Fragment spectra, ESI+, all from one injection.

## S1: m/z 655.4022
139.9231  5; 183.1494  62 <C10H19N2O+>; 187.1078  20 <C8H15N2O3+>; 211.1440  100 <C11H19N2O2+>; 231.1711  6 <C11H23N2O3+>; 310.2124  35 <C16H28N3O3+>; 312.1548  8 <C14H22N3O5+>; 360.2922  6; 425.2396  9 <C20H33N4O6+>; 441.3075  19; 524.3102  6
Result: Likely formula C31H54N6O9 ([M+H]+, ion C31H55N6O9+). (p = 0.94). Observed at 5.0 min.

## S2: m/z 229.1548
86.0966  16 <C5H12N+ loss of C6H9NO3>; 116.0706  12 <C5H10NO2+ loss of C6H11NO>; 118.0860  2 <C5H12NO2+ loss of C6H9NO>; 132.1018  3 <C6H14NO2+ loss of C5H7NO>; 143.1172  2 <C7H15N2O+ loss of C4H6O2>; 159.2038  2; 174.9067  2; 183.1493  9 <C10H19N2O+ loss of CH2O2>; 184.1523  3; 189.1231  3 <C8H17N2O3+ loss of C3H4>; 216.9484  2; 229.1548  100 <precursor>
Result: Likely formula C11H20N2O3 ([M+H]+, ion C11H21N2O3+). Class: Carboxylic acids and derivatives. (p = 0.95). Observed at 5.1 min.

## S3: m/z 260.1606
83.0605  33 <C4H7N2+ loss of C7H15NO4>; 84.0447  29 <C4H6NO+ loss of C7H16N2O3>; 86.0964  35 <C5H12N+ loss of C6H10N2O4>; 122.0743  3; 126.0351  3; 129.0659  13 <C5H9N2O2+ loss of C6H13NO2>; 132.1019  27 <C6H14NO2+ loss of C5H8N2O2>; 137.1588  3; 196.1450  26 <C10H18N3O+ loss of CH2O2 + H2O>; 197.1287  51 <C10H17N2O2+ loss of CH5NO2>; 198.1316  15; 200.0660  4; 242.1500  100 <C11H20N3O3+ loss of H2O>; 242.1748  4; 243.1324  33; 243.1540  16
Result: Likely formula C11H21N3O4 ([M+H]+, ion C11H22N3O4+). Class: Carboxylic acids and derivatives. (p = 0.98). Observed at 5.1 min.
Possible structures for C11H21N3O4 [M+H]+ (probability): Gln-Ile, CCC(C)C(NC(=O)C(N)CCC(N)=O)C(=O)O 0.10 | Gln-Leu, CC(C)CC(NC(=O)C(N)CCC(N)=O)C(=O)O 0.06 | other 0.84

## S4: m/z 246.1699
83.0608  4; 84.0445  10 <C4H6NO+ loss of C8H18O3>; 85.0285  100 <C4H5O2+ loss of C8H19NO2>; 86.0966  40 <C5H12N+ loss of C7H12O4>; 88.0567  2; 118.0860  4 <C5H12NO2+ loss of C7H12O2>; 124.0863  3; 132.1019  3; 133.0610  10; 134.1174  3; 148.0606  6 <C5H10NO4+ loss of C7H14>; 183.1128  20; 187.0955  18 <C9H15O4+ loss of C3H9N>; 201.1232  22; 228.1337  22; 229.1185  5; 246.1698  48 <precursor>
Result: The ion is C12H24NO4+. Class: Fatty Acyls. (p = 1.00). Observed at 5.3 min.

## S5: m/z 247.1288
84.0444  8 <C4H6NO+ loss of C6H13NO4>; 85.0286  10 <C4H5O2+ loss of C6H14N2O3>; 86.0319  2; 86.0965  10 <C5H12N+ loss of C5H7NO5>; 102.0549  7 <C4H8NO2+ loss of C6H11NO3>; 130.0498  16 <C5H8NO3+ loss of C5H11NO2>; 132.1019  2; 148.0604  100 <C5H10NO4+ loss of C5H9NO>; 149.0639  7; 201.1235  10 <C9H17N2O3+ loss of CH2O2>; 247.1287  26 <precursor>
Result: Likely formula C10H18N2O5 ([M+H]+, ion C10H19N2O5+). Class: Carboxylic acids and derivatives. (p = 0.99). Observed at 5.3 min.

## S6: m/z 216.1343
84.0809  9 <C5H10N+ loss of C4H8N2O3>; 94.0255  2; 100.0757  5 <C5H10NO+ loss of C4H8N2O2>; 115.0503  5 <C4H7N2O2+ loss of C5H11NO>; 116.0706  100 <C5H10NO2+ loss of C4H8N2O>; 143.0456  4 <C5H7N2O3+ loss of C4H11N>; 169.0970  4; 186.1242  2; 199.1078  54 <C9H15N2O3+ loss of NH3>; 200.1104  9; 216.1349  28 <precursor>
Result: Likely formula C9H17N3O3 ([M+H]+, ion C9H18N3O3+). (p = 0.85). Observed at 5.3 min.
Possible structures for C9H17N3O3 [M+H]+ (probability): 1-[(2S)-2,4-diaminobutanoyl]pyrrolidine-2-carboxylic acid, NCCC(N)C(=O)N1CCCC1C(=O)O (in silico) 0.13 | other 0.87

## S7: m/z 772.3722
86.0965  83 <C5H12N+>; 136.0618  5 <C5H6N5+>; 148.0603  8 <C5H10NO4+>; 171.1125  6 <C8H15N2O2+>; 173.0551  5 <C6H9N2O4+>; 183.1492  100 <C10H19N2O+>; 184.1527  7; 211.1445  76 <C11H19N2O2+>; 227.1026  16 <C10H15N2O4+>; 245.0772  8; 261.1441  29 <C11H21N2O5+>; 286.1390  22 <C12H20N3O5+>; 302.0981  6 <C11H16N3O7+>; 358.1977  81; 359.1992  15; 512.2351  6; 772.3748  45 <precursor>
Result: Likely formula C33H53N7O14 ([M+H]+, ion C33H54N7O14+). Class: Polypeptides. (p = 0.93). Observed at 5.4 min.

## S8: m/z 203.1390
100.0756  100 <C5H10NO+ loss of C4H9NO2>; 101.0789  6; 116.0705  10 <C5H10NO2+ loss of C4H9NO>; 125.1072  4 <C7H13N2+ loss of C2H6O3>; 126.0913  10 <C7H12NO+ loss of C2H7NO2>; 143.1176  2; 174.9850  2; 179.9906  7; 185.1282  4; 186.1124  3; 198.0014  4; 203.1390  28 <precursor>
Result: The ion is C9H19N2O3+. Class: Carboxylic acids and derivatives. (p = 1.00). Observed at 5.5 min.

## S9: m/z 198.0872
95.0606  4 <C5H7N2+ loss of C3H5NO3>; 100.0759  3; 106.0169  2; 110.0713  100 <C5H8N3+ histidine immonium>; 111.0746  7; 123.0803  7; 134.0115  28; 152.0222  7; 152.0818  43 <C7H10N3O+ loss of CH2O2>; 153.0854  3; 156.0768  46 <C6H10N3O2+ loss of C2H2O>; 157.0802  5; 180.0770  10 <C8H10N3O2+ loss of H2O>; 198.0869  27 <precursor>
Result: C8H11N3O3, seen as [M+H]+. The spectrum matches N-Acetylhistidine, CC(=O)NC(Cc1cnc[nH]1)C(=O)O (MSI level 2). Class: Organic acids and derivatives > Carboxylic acids and derivatives. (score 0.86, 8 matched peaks). Observed at 5.6 min.

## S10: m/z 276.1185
83.0605  20 <C4H7N2+ loss of C6H11NO6>; 84.0445  100 <C4H6NO+ loss of C6H12N2O5>; 101.0709  3; 102.0549  11 <C4H8NO2+ loss of C6H10N2O4>; 118.0091  2; 129.0654  4 <C5H9N2O2+ loss of C5H9NO4>; 130.0498  52 <C5H8NO3+ loss of C5H10N2O3>; 148.0604  32 <C5H10NO4+ loss of C5H8N2O2>; 167.0817  2; 195.0764  9 <C9H11N2O3+ loss of CH7NO3>; 212.1045  3; 213.0866  5 <C9H13N2O4+ loss of CH5NO2>; 214.0272  2; 241.0820  49 <C10H13N2O5+ loss of H2O + NH3>; 254.0904  2; 258.1080  52 <C10H16N3O5+ loss of H2O>; 259.0912  53; 260.0957  3
Result: The ion is C10H18N3O6+. Class: Carboxylic acids and derivatives. (p = 1.00). Observed at 5.7 min.

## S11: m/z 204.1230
85.0285  100 <C4H5O2+ loss of C5H13NO2>; 86.0319  6; 130.0500  4; 144.1020  3; 145.0495  20 <C6H9O4+ loss of C3H9N>; 181.9884  4; 204.1231  48 <precursor>
Result: The ion is C9H18NO4+. Class: Carboxylic acids and derivatives. (p = 1.00). Observed at 5.9 min.

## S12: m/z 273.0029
76.0222  5 <C2H6NS+ loss of C4H7NO4S2>; 114.1395  4; 122.0270  100 <C3H8NO2S+ loss of C3H5NO2S2>; 151.9834  53 <C3H6NO2S2+ loss of C3H7NO2S>; 152.9868  5; 273.0031  16 <precursor>
Result: Likely formula C6H12N2O4S3 ([M+H]+, ion C6H13N2O4S3+). Class: Carboxylic acids and derivatives. (p = 0.96). Observed at 6.2 min.
Possible structures for C6H12N2O4S3 [M+H]+ (probability): Bis(2-amino-2-carboxyethyl)trisulfide, NC(CSSSCC(N)C(=O)O)C(=O)O 0.48 | NC(CSSC(S)C(N)C(=O)O)C(=O)O 0.03 | NC(CSSCC(N)(S)C(=O)O)C(=O)O 0.03 | other 0.46

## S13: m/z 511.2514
84.0812  7 <C5H10N+>; 86.0603  7 <C4H8NO+>; 126.8634  5; 127.0867  100 <C6H11N2O+>; 147.1131  9 <C6H15N2O2+>; 155.0818  55 <C7H11N2O2+>; 169.0942  10; 171.0773  7 <C7H11N2O3+>; 187.1083  43 <C8H15N2O3+>; 250.1181  8 <C12H16N3O3+>; 325.1509  14 <C14H21N4O5+ loss of C8H14N2O3>; 357.1776  13 <C15H25N4O6+ loss of C7H10N2O2>; 511.2510  59 <precursor>
Result: Likely formula C22H34N6O8 ([M+H]+, ion C22H35N6O8+). Class: Polypeptides. (p = 0.99). Observed at 6.4 min.
Possible structures for C22H34N6O8 [M+H]+ (probability): CC(NC(=O)C1CCCN1C(=O)CNC(=O)C1CC(O)CN1C(=O)C1CCCN1C(=O)CN)C(=O)O 0.44 | other 0.56

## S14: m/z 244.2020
84.0809  5 <C5H10N+ loss of C7H16N2O2>; 86.0966  4 <C5H12N+ loss of C7H14N2O2>; 112.1121  17 <C7H14N+ loss of C5H12N2O2>; 140.1068  9 <C8H14NO+ loss of C4H12N2O>; 154.1224  6 <C9H16NO+ loss of C3H10N2O>; 162.0458  4; 165.1373  4; 183.1489  25 <C10H19N2O+ loss of C2H7NO>; 209.1654  6 <C12H21N2O+ loss of H2O + NH3>; 226.1917  100 <C12H24N3O+ loss of H2O>; 227.1951  20; 244.2021  19 <precursor>
Result: Likely formula C12H25N3O2 ([M+H]+, ion C12H26N3O2+). (p = 0.77). Observed at 6.4 min.
Possible structures for C12H25N3O2 [M+H]+ (probability): CC(=O)CCC(=O)NCCCCNCCCN (in silico) 0.16 | other 0.84

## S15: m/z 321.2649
84.0811  7 <C5H10N+>; 98.9448  4; 100.0757  100 <C5H10NO+>; 101.0791  5; 108.0809  5 <C7H10N+>; 110.0965  25 <C7H12N+>; 136.1114  6 <C9H14N+ loss of C9H19N3O>; 169.1333  59 <C9H17N2O+ loss of C9H16N2>; 170.1370  6; 171.1492  43 <C9H19N2O+ loss of C9H14N2>; 191.1539  4 <C12H19N2+ loss of C6H14N2O>; 205.1701  76 <C13H21N2+ loss of C5H12N2O>; 206.1722  9; 321.2642  33 <precursor>
Result: The ion is C18H33N4O+. (p = 0.97). Observed at 6.5 min.

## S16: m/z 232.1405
112.0870  4 <C5H10N3+ loss of C3H8N2O3>; 115.0871  4 <C5H11N2O+ loss of C3H7N3O2>; 116.0707  3 <C5H10NO2+ loss of C3H8N4O>; 157.1078  3 <C6H13N4O+ loss of C2H5NO2>; 158.0927  3 <C6H12N3O2+ loss of C2H6N2O>; 172.1077  6 <C7H14N3O2+ loss of CH4N2O>; 173.0925  13 <C7H13N2O3+ loss of CH5N3>; 175.1189  11 <C6H15N4O2+ loss of C2H3NO>; 215.1147  28 <C8H15N4O3+ loss of NH3>; 216.1185  3; 232.1405  100 <precursor>
Result: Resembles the [M+H]+ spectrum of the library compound (CCC(=O)NC(CCCN=C(N)N)C(=O)O, m/z 231.1452); the precursor differs by +N -CH. Likely C8H17N5O3, observed as [M+H]+. The scaffold is a hypothesis. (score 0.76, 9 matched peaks). Observed at 6.5 min.

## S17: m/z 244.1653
84.0809  100 <C5H10N+ loss of C6H12N2O3>; 85.0842  6; 101.1074  12 <C5H13N2+ loss of C6H9NO3>; 116.0708  15 <C5H10NO2+ loss of C6H12N2O>; 129.1021  19 <C6H13N2O+ loss of C5H9NO2>; 130.0854  3 <C6H12NO2+ loss of C5H10N2O>; 147.1132  10 <C6H15N2O2+ loss of C5H7NO>; 189.1722  3; 209.1289  5 <C11H17N2O2+ loss of H2O + NH3>; 226.1564  3; 227.1375  4; 244.1647  30 <precursor>
Result: Level 3: C11H21N3O3 | [M+H]+ | Lysylproline or isomer | NCCCCC(N)C(=O)N1CCCC1C(=O)O. Compound class: Carboxylic acids and derivatives. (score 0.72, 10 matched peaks). Observed at 6.7 min.

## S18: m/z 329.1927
112.0873  5 <C5H10N3+>; 115.0868  6 <C5H11N2O+>; 119.8634  4; 127.0866  26 <C6H11N2O+>; 155.0813  5 <C7H11N2O2+ loss of C6H14N4O2>; 158.0929  9 <C6H12N3O2+ loss of C7H13N3O2>; 175.1191  42 <C6H15N4O2+ loss of C7H10N2O2>; 215.1133  7 <C8H15N4O3+ loss of C5H10N2O>; 329.1926  100 <precursor>
Result: Likely formula C13H24N6O4 ([M+H]+, ion C13H25N6O4+). (p = 0.92). Observed at 6.8 min.
Possible structures for C13H24N6O4 [M+H]+ (probability): H-Gly-Pro-Arg-OH, NCC(=O)N1CCCC1C(=O)NC(CCCN=C(N)N)C(=O)O 0.38 | prolylglycylarginine, NC(N)=NCCCC(NC(=O)CNC(=O)C1CCCN1)C(=O)O 0.06 | other 0.56

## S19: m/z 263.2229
84.0808  18 <C5H10N+ loss of C10H17N3>; 86.0967  6 <C5H12N+ loss of C10H15N3>; 90.0240  4; 112.1122  90 <C7H14N+ loss of C8H13N3>; 113.1153  7; 129.1387  50 <C7H17N2+ loss of C8H10N2>; 135.0917  100 <C8H11N2+ loss of C7H16N2>; 136.0953  7; 164.9302  4; 167.9169  4; 185.0192  4; 246.9128  4; 263.2230  75 <precursor>
Result: Likely formula C15H26N4 ([M+H]+, ion C15H27N4+). (p = 0.96). Observed at 8.5 min.

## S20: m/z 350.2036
81.8664  5; 87.0116  6; 98.0597  11 <C5H8NO+>; 110.0604  9 <C6H8NO+>; 113.8782  5; 127.0864  26 <C6H11N2O+>; 128.0704  10 <C6H10NO2+>; 129.1385  8 <C7H17N2+>; 145.0970  100 <C6H13N2O2+>; 146.1006  8; 189.0866  8 <C7H13N2O4+ loss of C6H15N3O2>; 203.0448  7; 206.1134  7 <C7H16N3O4+ loss of C6H12N2O2>; 243.8402  6; 250.8604  6; 316.6695  6
Result: Likely formula C13H27N5O6 ([M+H]+, ion C13H28N5O6+). Class: Organooxygen compounds. (p = 0.95). Observed at 8.8 min.
Possible structures for C13H27N5O6 [M+H]+ (probability): NCC1OC(OC2C(N)CC(N)C(O)C2OC(N)=O)C(N)CC1O 0.21 | NCC1OC(OC2C(N)CC(N)C(OC(N)=O)C2O)C(N)CC1O (in silico) 0.09 | NCC1OC(OC2C(N)CC(NC(N)=O)C(O)C2O)C(N)CC1O (in silico) 0.04 | other 0.66

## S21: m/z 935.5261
81.0337  3; 98.0600  6 <C5H8NO+>; 102.0550  2; 110.0601  4 <C6H8NO+>; 127.0866  12 <C6H11N2O+>; 128.0705  4; 145.0972  40 <C6H13N2O2+>; 146.1008  2; 162.0762  7 <C6H12NO4+>; 163.1078  100 <C6H15N2O3+>; 164.1116  5; 187.1078  7 <C8H15N2O3+>; 205.1184  31 <C8H17N2O4+>; 206.1219  2; 324.1763  39 <C12H26N3O7+>; 325.1794  5; 468.2665  23; 469.2698  5
Result: The ion is C36H75N10O18+. Class: Organooxygen compounds. (p = 1.00). Observed at 9.3 min.
Possible structures for C18H37N5O9 [2M+H]+ (probability): Tobramycin, NCC1OC(OC2C(N)CC(N)C(OC3OC(CO)C(O)C(N)C3O)C2O)C(N)CC1O 0.30 | other 0.70

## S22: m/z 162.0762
77.0407  4; 84.0445  100 <C4H6NO+ loss of C2H6O3>; 84.9598  26; 85.0285  11 <C4H5O2+ loss of C2H7NO2>; 88.0397  7 <C3H6NO2+ loss of C3H6O2>; 98.0601  7 <C5H8NO+ loss of CH2O2 + H2O>; 102.0552  30 <C4H8NO2+ loss of C2H4O2>; 110.0598  5; 114.9367  5; 126.0551  11 <C6H8NO2+ loss of 2 H2O>; 127.0392  8 <C6H7O3+ loss of H2O + NH3>; 144.0655  41 <C6H10NO3+ loss of H2O>; 145.0972  27; 162.0764  36 <precursor>
Result: The ion is C6H12NO4+. (p = 1.00). Observed at 10.0 min.

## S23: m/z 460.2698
87.0442  3; 89.0594  3; 99.0443  4 <C5H7O2+>; 103.0390  89 <C4H7O3+>; 103.0755  5 <C5H11O2+>; 107.0857  4; 119.0856  100 <C9H11+>; 120.0886  3; 123.0806  5 <C8H11O+>; 133.0864  3; 135.0805  32 <C9H11O+>; 147.0654  13 <C6H11O4+>; 191.0912  3; 235.1174  3; 373.4329  3
Result: The ion is C26H38NO6+. (p = 0.97). Observed at 12.2 min.

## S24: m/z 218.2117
88.0758  7; 102.0917  2; 106.0863  7; 160.1330  11 <C8H18NO2+ loss of C4H10>; 161.1358  1; 172.9518  2; 200.2013  3 <C12H26NO+ loss of H2O>; 201.2039  2; 218.2116  100 <precursor>
Result: The ion is C12H28NO2+. (p = 1.00). Observed at 12.2 min.

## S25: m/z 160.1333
86.0965  23 <C5H12N+ loss of C3H6O2>; 87.0998  1; 91.9260  1; 91.9316  1; 100.1119  1 <C6H14N+ loss of C2H4O2>; 101.1201  1; 113.9637  11; 115.1230  1; 129.0699  6; 131.0854  1; 131.9741  6; 132.1018  5 <C6H14NO2+ loss of C2H4>; 143.1542  1; 160.1333  100 <precursor>
Result: The ion is C8H18NO2+. May be an in-source fragment. (p = 0.94). Observed at 12.3 min.

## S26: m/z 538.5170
82.0654  3; 83.0854  2; 91.9274  3; 252.2697  10; 264.2683  100 <C18H34N+>; 265.2720  23; 282.2764  18; 283.2812  19; 299.3007  2; 300.3107  2; 520.5082  2
Result: Lipid Cer 18:1;O2/16:0 (C34H67NO3, [M+H]+), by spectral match. Belongs to ceramide. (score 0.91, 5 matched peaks). Observed at 12.5 min.

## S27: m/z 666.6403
82.0653  4; 89.0598  11; 95.0859  3; 133.0858  4; 177.1122  2; 247.2425  2; 252.2680  22 <C17H34N+>; 264.2403  4; 264.2684  100 <C18H34N+>; 265.2724  15; 282.2794  8 <C18H36NO+>; 618.6177  3 <C41H80NO2+ loss of CH4O2>; 630.6151  13; 631.6258  5; 648.6301  3 <C42H82NO3+ loss of H2O>
Result: Level 3: C42H83NO4 | [M+H]+ | Cer 42:1;O3 or isomer. (ceramide). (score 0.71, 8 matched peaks). Observed at 12.7 min.

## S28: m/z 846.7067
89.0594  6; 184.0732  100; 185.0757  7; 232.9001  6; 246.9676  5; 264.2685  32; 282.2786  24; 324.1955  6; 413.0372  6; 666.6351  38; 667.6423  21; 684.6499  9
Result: No confident match or formula. Observed at 12.7 min.

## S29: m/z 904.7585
81.0700  12 <C6H9+>; 83.0859  8 <C6H11+>; 95.0856  9 <C7H11+>; 100.8844  5; 109.1011  9 <C8H13+>; 206.7951  6; 275.2002  13 <C18H27O2+>; 293.2107  100 <C18H29O3+>; 294.2135  21; 439.4562  6; 470.7655  6; 577.5190  25 <C37H69O4+>; 605.4760  33 <C37H65O6+>; 631.4918  33 <C39H67O6+>; 632.4943  8
Result: Ion formula probably C55H102NO8+. Observed at 12.8 min.

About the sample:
Organism or sample type: Homo sapiens
Mass spectrometer: Q Exactive
Study design: Sputum methanol extracts from cystic fibrosis patients treated with tobramycin were analysed by HILIC LC-MS/MS to detect tobramycin and its metabolites. Some patients had Aspergillus reads in oxygen experiments and others did not. Each patient has five replicate injections.
Sample metadata: clinical group: cystic fibrosis; material: sputum; extract: methanol, then water/methanol 4:1; treatment: tobramycin; method: HILIC positive DDA Q Exactive; aspergillus reads: present
Data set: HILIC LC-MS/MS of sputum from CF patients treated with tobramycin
